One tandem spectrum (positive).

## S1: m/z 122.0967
122.0967 : 1000 C8H12N+ (precursor), 105.0702 : 125 C8H9+ loss of NH3, 96.0444 : 95, 105.0337 : 69, 79.0544 : 64 C6H7+ loss of C2H5N, 81.0700 : 60 C6H9+ loss of C2H3N, 95.0857 : 55 C7H11+ loss of HCN, 95.0606 : 46
67.0546 : 41 C5H7+ loss of C3H5N, 95.0492 : 40, 80.0496 : 32 C5H6N+ loss of C3H6, 93.0700 : 30 C7H9+ loss of CH3N, 105.0370 : 28, 94.0652 : 26 C6H8N+ loss of C2H4
Annotation: Ion formula C8H12N+; adduct and structure open. It comes off at 7 s.
